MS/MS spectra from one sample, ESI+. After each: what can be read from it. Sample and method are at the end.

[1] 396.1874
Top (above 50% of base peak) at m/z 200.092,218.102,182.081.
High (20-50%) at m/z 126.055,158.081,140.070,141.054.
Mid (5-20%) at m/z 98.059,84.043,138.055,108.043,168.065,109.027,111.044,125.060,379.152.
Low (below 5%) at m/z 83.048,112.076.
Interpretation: C16H30NO10+; most likely C16H29NO10 as [M+H]+. No structure assigned. Class: Organooxygen compounds. RT = 2.5 min.
Fragment ions: 111.044 C6H7O2+; 112.076 C6H10NO+; 125.060 C7H9O2+; 126.055 C6H8NO2+; 138.055 C7H8NO2+; 140.070 C7H10NO2+; 141.054 C7H9O3+; 158.081 C7H12NO3+; 168.065 C8H10NO3+; 182.081 C9H12NO3+; 200.092 C9H14NO4+ loss of C7H16O6; 218.102 C9H16NO5+ loss of C7H14O5

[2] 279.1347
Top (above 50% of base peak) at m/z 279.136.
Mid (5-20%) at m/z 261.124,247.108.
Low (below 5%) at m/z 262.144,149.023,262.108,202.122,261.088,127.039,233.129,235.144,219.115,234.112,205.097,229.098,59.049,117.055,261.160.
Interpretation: Ion formula probably C14H19N2O4+. RT = 2.5 min.
Fragment ions: 59.049 C3H7O+; 117.055 C5H9O3+ loss of C9H10N2O; 127.039 C6H7O3+ loss of C8H12N2O; 149.023 C8H5O3+ loss of C6H14N2O; 202.122 C13H16NO+ loss of CH3NO3; 205.097 C11H13N2O2+ loss of C3H6O2; 229.098 C13H13N2O2+ loss of CH6O2; 233.129 C13H17N2O2+ loss of CH2O2; 234.112 C13H16NO3+ loss of CH3NO; 235.144 C13H19N2O2+ loss of CO2; 247.108 C13H15N2O3+ loss of CH4O; 261.124 C14H17N2O3+ loss of H2O; 262.108 C14H16NO4+ loss of NH3; 279.136 C14H19N2O4+ (precursor)

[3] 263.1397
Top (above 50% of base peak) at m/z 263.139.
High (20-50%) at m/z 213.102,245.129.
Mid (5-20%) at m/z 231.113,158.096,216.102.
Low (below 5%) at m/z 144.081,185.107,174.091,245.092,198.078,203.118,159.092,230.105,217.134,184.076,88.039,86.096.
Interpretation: The ion is C14H19N2O3+. RT = 2.6 min.
Fragment ions: 86.096 C5H12N+ loss of C9H7NO3; 88.039 C3H6NO2+ loss of C11H13NO; 144.081 C10H10N+ loss of C4H9NO3; 158.096 C11H12N+ loss of C3H7NO3; 159.092 C10H11N2+ loss of C4H8O3; 174.091 C11H12NO+ loss of C3H7NO2; 184.076 C12H10NO+ loss of C2H9NO2; 185.107 C12H13N2+ loss of C2H6O3; 203.118 C12H15N2O+ loss of C2H4O2; 213.102 C13H13N2O+ loss of CH6O2; 216.102 C13H14NO2+ loss of CH5NO; 217.134 C13H17N2O+ loss of CH2O2; 231.113 C13H15N2O2+ loss of CH4O; 245.129 C14H17N2O2+ loss of H2O; 263.139 C14H19N2O3+ (precursor)

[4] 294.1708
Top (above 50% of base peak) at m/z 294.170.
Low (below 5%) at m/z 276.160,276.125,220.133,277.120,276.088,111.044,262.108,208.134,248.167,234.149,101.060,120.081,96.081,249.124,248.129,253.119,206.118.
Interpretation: The ion is C16H24NO4+. RT = 2.6 min.
Fragment ions: 96.081 C6H10N+ loss of C10H14O4; 101.060 C5H9O2+ loss of C11H15NO2; 111.044 C6H7O2+ loss of C10H17NO2; 120.081 C8H10N+ loss of C8H14O4; 206.118 C12H16NO2+ loss of C4H8O2; 208.134 C12H18NO2+ loss of C4H6O2; 220.133 C13H18NO2+ loss of C3H6O2; 234.149 C14H20NO2+ loss of C2H4O2; 248.129 C14H18NO3+ loss of C2H6O; 276.160 C16H22NO3+ loss of H2O; 294.170 C16H24NO4+ (precursor)

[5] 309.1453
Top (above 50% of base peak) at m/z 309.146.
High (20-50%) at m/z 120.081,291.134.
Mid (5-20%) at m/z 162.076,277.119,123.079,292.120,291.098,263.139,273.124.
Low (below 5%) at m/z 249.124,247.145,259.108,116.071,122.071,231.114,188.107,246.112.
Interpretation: The ion is C15H21N2O5+. Class: Carboxylic acids and derivatives. RT = 2.6 min.
Fragment ions: 116.071 C5H10NO2+ loss of C10H11NO3; 120.081 C8H10N+ loss of C7H11NO5; 162.076 C6H12NO4+ loss of C9H9NO; 188.107 C12H14NO+ loss of C3H7NO4; 246.112 C14H16NO3+ loss of CH5NO2; 247.145 C14H19N2O2+ loss of CH2O3; 249.124 C13H17N2O3+ loss of C2H4O2; 259.108 C14H15N2O3+ loss of CH6O2; 263.139 C14H19N2O3+ loss of CH2O2; 273.124 C15H17N2O3+ loss of 2 H2O; 277.119 C14H17N2O4+ loss of CH4O; 291.134 C15H19N2O4+ loss of H2O; 292.120 C15H18NO5+ loss of NH3; 309.146 C15H21N2O5+ (precursor)

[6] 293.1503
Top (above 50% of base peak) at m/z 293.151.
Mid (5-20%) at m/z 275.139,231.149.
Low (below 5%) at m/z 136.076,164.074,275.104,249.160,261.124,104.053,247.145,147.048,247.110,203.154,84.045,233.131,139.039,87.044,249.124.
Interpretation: Ion formula probably C15H21N2O4+. RT = 2.6 min.
Fragment ions: 84.045 C4H6NO+; 87.044 C4H7O2+; 136.076 C8H10NO+ loss of C7H11NO3; 139.039 C7H7O3+ loss of C8H14N2O; 203.154 C13H19N2+ loss of C2H2O4; 231.149 C14H19N2O+ loss of CH2O3; 247.145 C14H19N2O2+ loss of CH2O2; 249.124 C13H17N2O3+ loss of C2H4O; 249.160 C14H21N2O2+ loss of CO2; 261.124 C14H17N2O3+ loss of CH4O; 275.139 C15H19N2O3+ loss of H2O; 293.151 C15H21N2O4+ (precursor)

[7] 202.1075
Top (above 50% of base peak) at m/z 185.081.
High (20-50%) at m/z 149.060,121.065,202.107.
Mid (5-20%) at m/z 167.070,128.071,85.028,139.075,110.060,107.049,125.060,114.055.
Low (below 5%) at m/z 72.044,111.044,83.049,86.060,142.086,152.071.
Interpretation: The ion is C9H16NO4+. RT = 2.6 min.
Fragment ions: 72.044 C3H6NO+ loss of C6H10O3; 83.049 C5H7O+ loss of C4H9NO3; 85.028 C4H5O2+ loss of C5H11NO2; 86.060 C4H8NO+ loss of C5H8O3; 107.049 C7H7O+ loss of C2H9NO3; 110.060 C6H8NO+ loss of C3H8O3; 111.044 C6H7O2+ loss of C3H9NO2; 114.055 C5H8NO2+ loss of C4H8O2; 121.065 C8H9O+ loss of CH7NO3; 125.060 C7H9O2+ loss of C2H7NO2; 128.071 C6H10NO2+ loss of C3H6O2; 139.075 C8H11O2+ loss of CH5NO2; 149.060 C9H9O2+ loss of 2 H2O + NH3; 167.070 C9H11O3+ loss of H2O + NH3; 185.081 C9H13O4+ loss of NH3; 202.107 C9H16NO4+ (precursor)

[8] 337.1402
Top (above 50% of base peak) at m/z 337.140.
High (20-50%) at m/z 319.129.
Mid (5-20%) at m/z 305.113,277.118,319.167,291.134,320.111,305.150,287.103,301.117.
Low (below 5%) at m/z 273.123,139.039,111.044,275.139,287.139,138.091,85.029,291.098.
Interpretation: Ion formula probably C16H21N2O6+. RT = 2.6 min.
Fragment ions: 85.029 C4H5O2+; 111.044 C6H7O2+; 138.091 C8H12NO+ loss of C8H9NO5; 139.039 C7H7O3+ loss of C9H14N2O3; 273.123 C15H17N2O3+ loss of CH2O2 + H2O; 275.139 C15H19N2O3+ loss of CH2O3; 277.118 C14H17N2O4+ loss of C2H4O2; 287.103 C15H15N2O4+ loss of CH6O2; 291.098 C14H15N2O5+ loss of C2H6O; 291.134 C15H19N2O4+ loss of CH2O2; 305.113 C15H17N2O5+ loss of CH4O; 319.129 C16H19N2O5+ loss of H2O; 337.140 C16H21N2O6+ (precursor)

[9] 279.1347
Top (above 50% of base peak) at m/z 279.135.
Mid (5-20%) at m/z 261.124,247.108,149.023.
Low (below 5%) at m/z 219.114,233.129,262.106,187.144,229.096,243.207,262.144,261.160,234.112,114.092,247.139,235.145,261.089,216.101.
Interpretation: Ion formula probably C14H19N2O4+. RT = 2.6 min.
Fragment ions: 114.092 C6H12NO+ loss of C8H7NO3; 149.023 C8H5O3+ loss of C6H14N2O; 216.101 C13H14NO2+ loss of CH5NO2; 229.096 C13H13N2O2+ loss of CH6O2; 233.129 C13H17N2O2+ loss of CH2O2; 234.112 C13H16NO3+ loss of CH3NO; 235.145 C13H19N2O2+ loss of CO2; 247.108 C13H15N2O3+ loss of CH4O; 261.124 C14H17N2O3+ loss of H2O; 279.135 C14H19N2O4+ (precursor)

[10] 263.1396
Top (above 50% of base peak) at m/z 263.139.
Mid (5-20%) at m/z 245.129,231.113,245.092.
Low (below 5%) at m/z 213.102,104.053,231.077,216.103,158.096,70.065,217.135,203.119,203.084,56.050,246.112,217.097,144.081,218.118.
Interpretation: The ion is C14H19N2O3+. RT = 2.7 min.
Fragment ions: 56.050 C3H6N+; 70.065 C4H8N+ loss of C10H11NO3; 144.081 C10H10N+ loss of C4H9NO3; 158.096 C11H12N+ loss of C3H7NO3; 203.119 C12H15N2O+ loss of C2H4O2; 213.102 C13H13N2O+ loss of CH6O2; 216.103 C13H14NO2+ loss of CH5NO; 217.097 C12H13N2O2+ loss of C2H6O; 218.118 C13H16NO2+ loss of CH3NO; 231.113 C13H15N2O2+ loss of CH4O; 245.129 C14H17N2O2+ loss of H2O; 246.112 C14H16NO3+ loss of NH3; 263.139 C14H19N2O3+ (precursor)

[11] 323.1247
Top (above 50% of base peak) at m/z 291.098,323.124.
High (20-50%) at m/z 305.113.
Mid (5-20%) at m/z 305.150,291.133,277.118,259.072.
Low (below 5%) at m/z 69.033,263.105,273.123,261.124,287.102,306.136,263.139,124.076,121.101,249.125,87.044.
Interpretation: The ion is C15H19N2O6+. RT = 2.7 min.
Fragment ions: 69.033 C4H5O+; 259.072 C13H11N2O4+ loss of C2H8O2; 261.124 C14H17N2O3+ loss of CH2O3; 277.118 C14H17N2O4+ loss of CH2O2; 287.102 C15H15N2O4+ loss of 2 H2O; 291.098 C14H15N2O5+ loss of CH4O; 305.113 C15H17N2O5+ loss of H2O; 323.124 C15H19N2O6+ (precursor)

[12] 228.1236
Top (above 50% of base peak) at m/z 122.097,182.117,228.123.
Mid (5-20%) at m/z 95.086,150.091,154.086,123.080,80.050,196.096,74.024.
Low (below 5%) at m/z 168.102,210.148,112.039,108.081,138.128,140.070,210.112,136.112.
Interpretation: C11H18NO4+; most likely C11H17NO4 as [M+H]+. No structure assigned. Class: Carboxylic acids and derivatives. RT = 2.7 min.
Chance of each structure for C11H17NO4 [M+H]+: 15% C=C(C)C1CNC(C(=O)O)C1CC(=O)OC (in silico); 85% none of these
Fragment ions: 74.024 C2H4NO2+ loss of C9H14O2; 80.050 C5H6N+ loss of C6H12O4; 95.086 C7H11+ loss of C4H7NO4; 122.097 C8H12N+ loss of C3H6O4; 150.091 C9H12NO+ loss of C2H6O3; 154.086 C8H12NO2+ loss of C3H6O2; 168.102 C9H14NO2+ loss of C2H4O2; 182.117 C10H16NO2+ loss of CH2O2; 196.096 C10H14NO3+ loss of CH4O; 228.123 C11H18NO4+ (precursor)

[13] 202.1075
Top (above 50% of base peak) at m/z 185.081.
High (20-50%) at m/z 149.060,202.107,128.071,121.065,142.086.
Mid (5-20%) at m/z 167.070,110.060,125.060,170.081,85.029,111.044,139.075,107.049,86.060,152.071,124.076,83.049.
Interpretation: The ion is C9H16NO4+. RT = 2.7 min.
Fragment ions: 83.049 C5H7O+ loss of C4H9NO3; 85.029 C4H5O2+ loss of C5H11NO2; 86.060 C4H8NO+ loss of C5H8O3; 107.049 C7H7O+ loss of C2H9NO3; 110.060 C6H8NO+ loss of C3H8O3; 111.044 C6H7O2+ loss of C3H9NO2; 121.065 C8H9O+ loss of CH7NO3; 124.076 C7H10NO+ loss of C2H6O3; 125.060 C7H9O2+ loss of C2H7NO2; 128.071 C6H10NO2+ loss of C3H6O2; 139.075 C8H11O2+ loss of CH5NO2; 142.086 C7H12NO2+ loss of C2H4O2; 149.060 C9H9O2+ loss of 2 H2O + NH3; 152.071 C8H10NO2+ loss of CH6O2; 167.070 C9H11O3+ loss of H2O + NH3; 170.081 C8H12NO3+ loss of CH4O; 185.081 C9H13O4+ loss of NH3; 202.107 C9H16NO4+ (precursor)

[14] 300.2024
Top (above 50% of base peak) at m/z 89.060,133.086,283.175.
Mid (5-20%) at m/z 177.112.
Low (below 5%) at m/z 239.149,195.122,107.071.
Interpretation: C12H26O7, seen as [M+NH4]+; assigned to Hexaethylene glycol, OCCOCCOCCOCCOCCOCCO. Class: Organooxygen compounds. RT = 2.7 min.
Chance of each structure for C12H26O7 [M+NH4]+: 95% Hexaethylene glycol, OCCOCCOCCOCCOCCOCCO; 5% none of these
Fragment ions: 89.060 C4H9O2+ from *CCOCCO; 133.086 C6H13O3+ from *CCOCCOCCO; 283.175 C12H27O7+ loss of NH3

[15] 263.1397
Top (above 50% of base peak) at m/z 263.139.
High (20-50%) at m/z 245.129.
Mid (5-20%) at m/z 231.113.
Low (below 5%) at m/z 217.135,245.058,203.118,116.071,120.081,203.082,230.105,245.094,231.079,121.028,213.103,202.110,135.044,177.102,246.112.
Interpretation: The ion is C14H19N2O3+. RT = 2.8 min.
Fragment ions: 116.071 C5H10NO2+ loss of C9H9NO; 120.081 C8H10N+ loss of C6H9NO3; 203.082 C11H11N2O2+ loss of C3H8O; 203.118 C12H15N2O+ loss of C2H4O2; 217.135 C13H17N2O+ loss of CH2O2; 231.113 C13H15N2O2+ loss of CH4O; 245.129 C14H17N2O2+ loss of H2O; 263.139 C14H19N2O3+ (precursor)

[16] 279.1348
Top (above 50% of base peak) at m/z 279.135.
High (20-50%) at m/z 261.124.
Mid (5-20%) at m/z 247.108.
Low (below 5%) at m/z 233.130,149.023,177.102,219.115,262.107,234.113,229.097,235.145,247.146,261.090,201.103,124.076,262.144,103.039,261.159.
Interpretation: The ion is C14H19N2O4+. May be an in-source fragment. RT = 2.8 min.
Fragment ions: 103.039 C4H7O3+ loss of C10H12N2O; 124.076 C7H10NO+ loss of C7H9NO3; 149.023 C8H5O3+ loss of C6H14N2O; 177.102 C10H13N2O+ loss of C4H6O3; 201.103 C12H13N2O+ loss of C2H6O3; 229.097 C13H13N2O2+ loss of CH6O2; 234.113 C13H16NO3+ loss of CH3NO; 235.145 C13H19N2O2+ loss of CO2; 247.108 C13H15N2O3+ loss of CH4O; 261.124 C14H17N2O3+ loss of H2O; 262.107 C14H16NO4+ loss of NH3; 279.135 C14H19N2O4+ (precursor)

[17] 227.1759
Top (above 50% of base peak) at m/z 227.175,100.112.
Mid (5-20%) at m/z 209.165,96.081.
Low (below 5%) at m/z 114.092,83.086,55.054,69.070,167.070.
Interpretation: The ion is C12H23N2O2+. RT = 2.8 min.
Fragment ions: 83.086 C6H11+ loss of C6H12N2O2; 96.081 C6H10N+ loss of C6H13NO2; 100.112 C6H14N+ loss of C6H9NO2; 114.092 C6H12NO+ loss of C6H11NO; 209.165 C12H21N2O+ loss of H2O; 227.175 C12H23N2O2+ (precursor)

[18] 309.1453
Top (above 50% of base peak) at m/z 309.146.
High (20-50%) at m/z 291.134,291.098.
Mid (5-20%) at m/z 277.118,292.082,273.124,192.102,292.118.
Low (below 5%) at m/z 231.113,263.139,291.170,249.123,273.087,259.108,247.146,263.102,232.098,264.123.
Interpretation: The ion is C15H21N2O5+. RT = 2.8 min.
Fragment ions: 192.102 C11H14NO2+ loss of C4H7NO3; 231.113 C13H15N2O2+ loss of C2H6O3; 232.098 C13H14NO3+ loss of C2H7NO2; 249.123 C13H17N2O3+ loss of C2H4O2; 259.108 C14H15N2O3+ loss of CH6O2; 263.102 C13H15N2O4+ loss of C2H6O; 263.139 C14H19N2O3+ loss of CH2O2; 264.123 C14H18NO4+ loss of CH3NO; 273.124 C15H17N2O3+ loss of 2 H2O; 277.118 C14H17N2O4+ loss of CH4O; 291.134 C15H19N2O4+ loss of H2O; 292.118 C15H18NO5+ loss of NH3; 309.146 C15H21N2O5+ (precursor)

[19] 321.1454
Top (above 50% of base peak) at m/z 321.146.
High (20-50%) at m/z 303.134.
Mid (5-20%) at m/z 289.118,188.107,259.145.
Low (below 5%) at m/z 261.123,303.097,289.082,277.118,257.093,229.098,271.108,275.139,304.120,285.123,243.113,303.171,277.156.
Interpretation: The ion is C16H21N2O5+. RT = 2.8 min.
Fragment ions: 188.107 C12H14NO+ loss of C4H7NO4; 229.098 C13H13N2O2+ loss of C3H8O3; 243.113 C14H15N2O2+ loss of C2H6O3; 257.093 C14H13N2O3+ loss of C2H8O2; 259.145 C15H19N2O2+ loss of CH2O3; 261.123 C14H17N2O3+ loss of C2H4O2; 271.108 C15H15N2O3+ loss of CH6O2; 275.139 C15H19N2O3+ loss of CH2O2; 277.118 C14H17N2O4+ loss of C2H4O; 277.156 C15H21N2O3+ loss of CO2; 285.123 C16H17N2O3+ loss of 2 H2O; 289.118 C15H17N2O4+ loss of CH4O; 303.134 C16H19N2O4+ loss of H2O; 321.146 C16H21N2O5+ (precursor)

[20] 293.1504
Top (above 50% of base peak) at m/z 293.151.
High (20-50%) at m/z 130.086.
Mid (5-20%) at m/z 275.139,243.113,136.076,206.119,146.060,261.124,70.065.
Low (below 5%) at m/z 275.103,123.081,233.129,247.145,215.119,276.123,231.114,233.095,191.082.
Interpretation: The ion is C15H21N2O4+. RT = 2.8 min.
Fragment ions: 70.065 C4H8N+; 130.086 C6H12NO2+ loss of C9H9NO2; 136.076 C8H10NO+ loss of C7H11NO3; 146.060 C9H8NO+ loss of C6H13NO3; 191.082 C10H11N2O2+ loss of C5H10O2; 206.119 C12H16NO2+ loss of C3H5NO2; 233.129 C13H17N2O2+ loss of C2H4O2; 243.113 C14H15N2O2+ loss of CH6O2; 247.145 C14H19N2O2+ loss of CH2O2; 261.124 C14H17N2O3+ loss of CH4O; 275.139 C15H19N2O3+ loss of H2O; 276.123 C15H18NO4+ loss of NH3; 293.151 C15H21N2O4+ (precursor)

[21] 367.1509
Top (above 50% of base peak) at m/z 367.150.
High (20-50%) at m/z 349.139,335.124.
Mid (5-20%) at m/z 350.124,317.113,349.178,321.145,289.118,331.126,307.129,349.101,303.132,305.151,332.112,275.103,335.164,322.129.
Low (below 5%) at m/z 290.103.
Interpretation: C17H23N2O7+; most likely C17H22N2O7 as [M+H]+. No structure assigned. RT = 2.8 min.
Fragment ions: 275.103 C14H15N2O4+ loss of C3H8O3; 289.118 C15H17N2O4+ loss of C2H6O3; 290.103 C15H16NO5+ loss of C2H7NO2; 303.132 C13H21NO7+•; 305.151 C16H21N2O4+ loss of CH2O3; 307.129 C15H19N2O5+ loss of C2H4O2; 317.113 C16H17N2O5+ loss of CH6O2; 321.145 C16H21N2O5+ loss of CH2O2; 322.129 C16H20NO6+ loss of CH3NO; 332.112 C17H18NO6+ loss of H2O + NH3; 335.124 C16H19N2O6+ loss of CH4O; 349.139 C17H21N2O6+ loss of H2O; 350.124 C17H20NO7+ loss of NH3; 367.150 C17H23N2O7+ (precursor)

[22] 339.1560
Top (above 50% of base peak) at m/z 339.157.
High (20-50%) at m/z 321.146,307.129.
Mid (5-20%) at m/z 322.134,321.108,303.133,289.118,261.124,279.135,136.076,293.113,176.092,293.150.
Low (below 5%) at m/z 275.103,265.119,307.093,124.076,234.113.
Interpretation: The ion is C16H23N2O6+. RT = 2.8 min.
Fragment ions: 124.076 C7H10NO+; 136.076 C8H10NO+; 176.092 C7H14NO4+ loss of C9H9NO2; 234.113 C13H16NO3+ loss of C3H7NO3; 261.124 C14H17N2O3+ loss of C2H6O3; 265.119 C13H17N2O4+ loss of C3H6O2; 275.103 C14H15N2O4+ loss of C2H8O2; 279.135 C14H19N2O4+ loss of C2H4O2; 289.118 C15H17N2O4+ loss of CH6O2; 293.113 C14H17N2O5+ loss of C2H6O; 293.150 C15H21N2O4+ loss of CH2O2; 303.133 C16H19N2O4+ loss of 2 H2O; 307.129 C15H19N2O5+ loss of CH4O; 321.146 C16H21N2O5+ loss of H2O; 339.157 C16H23N2O6+ (precursor)

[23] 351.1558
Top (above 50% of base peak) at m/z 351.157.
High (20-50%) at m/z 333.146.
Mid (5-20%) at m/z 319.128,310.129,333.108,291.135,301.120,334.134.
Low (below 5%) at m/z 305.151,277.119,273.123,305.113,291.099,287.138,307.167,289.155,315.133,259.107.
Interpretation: Ion formula probably C17H23N2O6+. RT = 2.8 min.
Fragment ions: 259.107 C14H15N2O3+ loss of C3H8O3; 273.123 C15H17N2O3+ loss of C2H6O3; 277.119 C14H17N2O4+ loss of C3H6O2; 287.138 C13H21NO6+•; 289.155 C16H21N2O3+ loss of CH2O3; 291.099 C14H15N2O5+ loss of C3H8O; 291.135 C15H19N2O4+ loss of C2H4O2; 301.120 C16H17N2O4+ loss of CH6O2; 305.113 C15H17N2O5+ loss of C2H6O; 305.151 C16H21N2O4+ loss of CH2O2; 307.167 C16H23N2O4+ loss of CO2; 310.129 C15H20NO6+ loss of C2H3N; 315.133 C17H19N2O4+ loss of 2 H2O; 319.128 C16H19N2O5+ loss of CH4O; 333.146 C17H21N2O5+ loss of H2O; 351.157 C17H23N2O6+ (precursor)

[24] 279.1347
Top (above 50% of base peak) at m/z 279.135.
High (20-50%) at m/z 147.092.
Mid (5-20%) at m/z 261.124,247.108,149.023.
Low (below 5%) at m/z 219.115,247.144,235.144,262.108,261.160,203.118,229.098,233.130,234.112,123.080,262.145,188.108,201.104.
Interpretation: The ion is C14H19N2O4+. RT = 2.9 min.
Fragment ions: 147.092 C9H11N2+ loss of C5H8O4; 149.023 C8H5O3+ loss of C6H14N2O; 188.108 C12H14NO+ loss of C2H5NO3; 203.118 C12H15N2O+ loss of C2H4O3; 229.098 C13H13N2O2+ loss of CH6O2; 234.112 C13H16NO3+ loss of CH3NO; 235.144 C13H19N2O2+ loss of CO2; 247.108 C13H15N2O3+ loss of CH4O; 261.124 C14H17N2O3+ loss of H2O; 262.108 C14H16NO4+ loss of NH3; 279.135 C14H19N2O4+ (precursor)

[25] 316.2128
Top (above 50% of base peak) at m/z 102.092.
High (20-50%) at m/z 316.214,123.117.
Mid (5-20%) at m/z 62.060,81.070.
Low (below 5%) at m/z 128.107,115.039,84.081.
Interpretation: C16H30NO5+; most likely C16H29NO5 as [M+H]+. No structure assigned. Class: Fatty Acyls. RT = 2.9 min.
Chance of each structure for C16H29NO5 [M+H]+: 11% COC(=O)CCC(=O)OCCN1C(C)(C)CC(O)CC1(C)C; 3% CC1(C)CC(OC(=O)CCCC(=O)O)CC(C)(C)N1CCO (in silico); 3% COC(=O)CCC(=O)OC1CC(C)(C)N(CCO)C(C)(C)C1 (in silico); 83% none of these
Fragment ions: 62.060 C2H8NO+; 81.070 C6H9+; 102.092 C5H12NO+; 123.117 C9H15+ loss of C7H15NO5; 128.107 C7H14NO+ loss of C9H16O4; 316.214 C16H30NO5+ (precursor)

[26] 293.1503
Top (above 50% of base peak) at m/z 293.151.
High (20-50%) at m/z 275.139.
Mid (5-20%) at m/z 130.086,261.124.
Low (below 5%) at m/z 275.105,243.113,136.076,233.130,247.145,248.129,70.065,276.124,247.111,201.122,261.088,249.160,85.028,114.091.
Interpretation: Ion formula probably C15H21N2O4+. RT = 2.9 min.
Fragment ions: 70.065 C4H8N+; 85.028 C4H5O2+; 114.091 C6H12NO+ loss of C9H9NO3; 130.086 C6H12NO2+ loss of C9H9NO2; 136.076 C8H10NO+ loss of C7H11NO3; 233.130 C13H17N2O2+ loss of C2H4O2; 243.113 C14H15N2O2+ loss of CH6O2; 247.145 C14H19N2O2+ loss of CH2O2; 248.129 C14H18NO3+ loss of CH3NO; 249.160 C14H21N2O2+ loss of CO2; 261.124 C14H17N2O3+ loss of CH4O; 275.139 C15H19N2O3+ loss of H2O; 276.124 C15H18NO4+ loss of NH3; 293.151 C15H21N2O4+ (precursor)

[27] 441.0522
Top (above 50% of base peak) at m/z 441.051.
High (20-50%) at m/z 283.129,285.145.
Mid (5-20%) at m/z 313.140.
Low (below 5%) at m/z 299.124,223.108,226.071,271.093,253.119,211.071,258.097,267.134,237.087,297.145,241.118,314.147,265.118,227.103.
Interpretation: No confident match or formula. RT = 2.9 min

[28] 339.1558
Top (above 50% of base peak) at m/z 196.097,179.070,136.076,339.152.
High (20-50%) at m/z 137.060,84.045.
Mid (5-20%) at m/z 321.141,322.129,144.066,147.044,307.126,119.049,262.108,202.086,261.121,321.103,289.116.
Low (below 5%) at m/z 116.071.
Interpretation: Not annotated. RT = 2.9 min

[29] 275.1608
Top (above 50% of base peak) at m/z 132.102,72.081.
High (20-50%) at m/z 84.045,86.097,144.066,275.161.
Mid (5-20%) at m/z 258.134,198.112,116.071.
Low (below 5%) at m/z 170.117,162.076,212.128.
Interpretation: Level 3: related to the [M+H]+ ion of gamma-Glutamylleucine, CC(C)CC(N=C(O)CCC(N)C(=O)O)C(=O)O, with +CH2 (+14.0157 Da). (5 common, 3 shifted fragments) That gives C12H22N2O5 ([M+H]+). Suggests one more CH2 (methylated form or homolog). The scaffold is a hypothesis. RT = 2.9 min.
Fragment ions: 84.045 C4H6NO+ loss of C8H17NO4; 86.097 C5H12N+ loss of C7H11NO5; 116.071 C5H10NO2+ loss of C7H13NO3; 132.102 C6H14NO2+ loss of C6H9NO3; 144.066 C6H10NO3+ loss of C6H13NO2; 170.117 C9H16NO2+ loss of C3H7NO3; 198.112 C10H16NO3+ loss of C2H7NO2; 212.128 C11H18NO3+ loss of CH5NO2; 258.134 C12H20NO5+ loss of NH3; 275.161 C12H23N2O5+ (precursor)

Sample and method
Listed for the study as a whole: environmental samples, Synechococcus
MS platform: Q Exactive
Sample: method: positive mode, Q Exactive, MS2 DDA; material: marine DOM extract with 5 ug/mL algae extract added
Data set: DOM LCMS Interlab Ring Trial - Lab 2
MassIVE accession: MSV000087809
